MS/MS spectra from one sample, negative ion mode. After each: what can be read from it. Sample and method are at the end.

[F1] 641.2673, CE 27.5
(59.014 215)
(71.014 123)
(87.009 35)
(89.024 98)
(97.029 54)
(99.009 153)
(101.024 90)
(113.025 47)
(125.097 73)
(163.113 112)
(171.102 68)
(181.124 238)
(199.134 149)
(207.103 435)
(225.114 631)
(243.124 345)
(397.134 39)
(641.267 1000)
Likely formula C27H46O17 ([M-H]-, ion C27H45O17-). Estimated probability 0.98.
Assigned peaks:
  m/z 641.267 C27H45O17- precursor
  m/z 397.134 C15H25O12-
  m/z 243.124 C12H19O5-
  m/z 225.114 C12H17O4-
  m/z 207.103 C12H15O3-
  m/z 199.134 C11H19O3-
  m/z 181.124 C11H17O2-
  m/z 171.102 C9H15O3-
  m/z 163.113 C11H15O-
  m/z 125.097 C8H13O-
  m/z 113.025 C5H5O3-
  m/z 101.024 C4H5O3-
  m/z 99.009 C4H3O3-
  m/z 97.029 C5H5O2-
  m/z 89.024 C3H5O3-
  m/z 87.009 C3H3O3-
  m/z 71.014 C3H3O2-
  m/z 59.014 C2H3O2-

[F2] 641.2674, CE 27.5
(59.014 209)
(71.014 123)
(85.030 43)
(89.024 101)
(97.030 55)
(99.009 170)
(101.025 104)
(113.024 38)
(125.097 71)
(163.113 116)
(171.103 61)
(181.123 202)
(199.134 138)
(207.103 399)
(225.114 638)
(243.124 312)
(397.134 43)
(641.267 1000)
Likely formula C27H46O17 ([M-H]-, ion C27H45O17-). Estimated probability 0.98.
Assigned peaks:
  m/z 641.267 C27H45O17- precursor
  m/z 397.134 C15H25O12-
  m/z 243.124 C12H19O5-
  m/z 225.114 C12H17O4-
  m/z 207.103 C12H15O3-
  m/z 199.134 C11H19O3-
  m/z 181.123 C11H17O2-
  m/z 171.103 C9H15O3-
  m/z 163.113 C11H15O-
  m/z 125.097 C8H13O-
  m/z 113.024 C5H5O3-
  m/z 101.025 C4H5O3-
  m/z 99.009 C4H3O3-
  m/z 97.030 C5H5O2-
  m/z 89.024 C3H5O3-
  m/z 85.030 C4H5O2-
  m/z 71.014 C3H3O2-
  m/z 59.014 C2H3O2-

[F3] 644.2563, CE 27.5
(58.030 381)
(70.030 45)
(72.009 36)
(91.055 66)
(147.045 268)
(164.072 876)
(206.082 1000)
Formula only (level 4): ion C29H42NO15-; adduct uncertain.
Assigned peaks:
  m/z 206.082 C11H12NO3-
  m/z 164.072 C9H10NO2-
  m/z 147.045 C9H7O2-
  m/z 91.055 C7H7-
  m/z 70.030 C3H4NO-
  m/z 58.030 C2H4NO-

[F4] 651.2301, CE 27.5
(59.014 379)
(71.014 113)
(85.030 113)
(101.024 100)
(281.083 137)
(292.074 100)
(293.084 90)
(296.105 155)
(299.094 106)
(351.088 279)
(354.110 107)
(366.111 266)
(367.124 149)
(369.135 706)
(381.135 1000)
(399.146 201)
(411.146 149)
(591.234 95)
Composition C31H39O15-; not identified further. Estimated probability 0.93.
Assigned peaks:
  m/z 411.146 C23H23O7-
  m/z 399.146 C22H23O7-
  m/z 381.135 C22H21O6-
  m/z 369.135 C21H21O6-
  m/z 367.124 C14H23O11-
  m/z 366.111 C21H18O6-•
  m/z 354.110 C20H18O6-•
  m/z 351.088 C20H15O6-
  m/z 299.094 C17H15O5-
  m/z 296.105 C18H16O4-•
  m/z 292.074 C18H12O4-•
  m/z 281.083 C17H13O4-
  m/z 101.024 C4H5O3-
  m/z 85.030 C4H5O2-
  m/z 71.014 C3H3O2-
  m/z 59.014 C2H3O2-

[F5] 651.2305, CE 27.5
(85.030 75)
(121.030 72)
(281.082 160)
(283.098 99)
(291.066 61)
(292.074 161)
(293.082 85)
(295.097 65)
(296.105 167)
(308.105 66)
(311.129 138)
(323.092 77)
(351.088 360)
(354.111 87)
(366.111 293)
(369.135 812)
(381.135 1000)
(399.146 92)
Composition C31H39O15-; not identified further. Estimated probability 0.93.
Assigned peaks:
  m/z 399.146 C22H23O7-
  m/z 381.135 C22H21O6-
  m/z 369.135 C21H21O6-
  m/z 366.111 C21H18O6-•
  m/z 351.088 C20H15O6-
  m/z 323.092 C19H15O5-
  m/z 311.129 C19H19O4-
  m/z 296.105 C18H16O4-•
  m/z 295.097 C18H15O4-
  m/z 293.082 C18H13O4-
  m/z 292.074 C18H12O4-•
  m/z 291.066 C18H11O4-
  m/z 283.098 C17H15O4-
  m/z 281.082 C17H13O4-
  m/z 121.030 C7H5O2-
  m/z 85.030 C4H5O2-

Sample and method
Study organism: Cycas revoluta
MS platform: Q Exactive
Title: Reference metabolome of Cycas revoluta, several tissues, redundant spectra removed
